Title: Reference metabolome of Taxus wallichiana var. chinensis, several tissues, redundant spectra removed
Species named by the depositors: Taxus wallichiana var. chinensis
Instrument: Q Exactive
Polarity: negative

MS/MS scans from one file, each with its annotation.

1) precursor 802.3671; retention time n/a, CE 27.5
59.0138 100 C2H3O2-
59.9494 1
65.8881 1
72.9931 22 C2HO3-
116.9286 2
162.0923 2
190.0877 15 C11H12NO2-
208.0980 97 C11H14NO3-
545.6548 2
640.3112 13 C32H48O13-•
Call: Composition C41H56NO15-; not identified further.

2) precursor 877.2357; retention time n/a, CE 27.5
109.0300 14 C6H5O2-
111.0450 14 C6H7O2-
125.0243 52 C6H5O3-
137.0246 37 C7H5O3-
139.0401 38 C7H7O3-
164.0116 100
165.0193 21 C8H5O4-
177.0193 16 C9H5O4-
179.0348 24 C9H7O4-
203.0717 13 C12H11O3-
271.0616 30 C15H11O5-
557.1461 90 C31H25O10-
591.1533 21
877.2246 34
Call: C47H41O17-; most likely C47H42O17 as [M-H]-. No structure assigned.

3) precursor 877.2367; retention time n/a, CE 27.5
109.0294 24 C6H5O2-
111.0451 24 C6H7O2-
125.0244 35 C6H5O3-
139.0402 91 C7H7O3-
163.0042 15
164.0117 68
177.0197 19 C9H5O4-
178.0274 22 C9H6O4-•
179.0351 97 C9H7O4-
271.0613 17 C15H11O5-
319.0829 31 C16H15O7-
557.1443 15 C31H25O10-
605.1675 100 C32H29O12-
877.2373 45 C47H41O17- (precursor)
Call: C47H41O17-; most likely C47H42O17 as [M-H]-. No structure assigned.

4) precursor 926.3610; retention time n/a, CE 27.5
72.9930 28 C2HO3-
102.0352 1
104.0502 1
119.0499 6 C8H7O-
120.0455 5 C7H6NO-
121.0295 55 C7H5O2-
132.0454 3
210.0926 12 C14H12NO-
238.0872 25 C15H12NO2-
266.0809 7
284.0929 100 C16H14NO4-
326.1035 5 C18H16NO5-
617.2627 5 C32H41O12-
Call: Composition C50H56NO16-; not identified further. Likely class: Prenol lipids.
Ranked candidates: 0.17 CC(=O)OC1C(=O)C2(C)C(OCOCCO)CC3OCC3(OC(C)=O)C2C(OC(=O)c2ccccc2)C2(O)CC(OC(=O)C(O)C(NC(=O)c3ccccc3)c3ccccc3)C(C)=C1C2(C)C as [M-H]- | 0.11 CC(=O)OC1C2=C(C)C(OC(=O)C(O)C(NC(=O)c3ccccc3)c3ccccc3)CC(O)(C(OC(=O)c3ccccc3)C3C4(OC(C)=O)COC4CC4OC(C(O)CO)OC1C43C)C2(C)C as [M-H]- | 0.06 CCOC(=O)OC1CC2OCC2(OC(C)=O)C2C(OC(=O)c3ccccc3)C3(O)CC(OC(=O)C(O)C(NC(=O)c4ccccc4)c4ccccc4)C(C)=C(C(C)C(=O)C12C)C3(C)C as [M+HCOO]- | 0.05 CC(=O)OC1C2=C(C)C(OC(=O)C(O)C(NC(=O)c3ccccc3)c3ccccc3)CC(O)(C(OC(=O)c3ccccc3)C3C4(OC(C)=O)COC4CC4OC(C)OC1C43C)C2(C)C as [M+HCOO]- | 0.05 CCCC(=O)OC12COC1CC(O)C1(C)C(=O)C(OC(C)=O)C3=C(C)C(OC(=O)C(O)C(NC(=O)c4ccccc4)c4ccccc4)CC(O)(C(OC(=O)c4ccccc4)C21)C3(C)C as [M+HCOO]- | 0.56 other
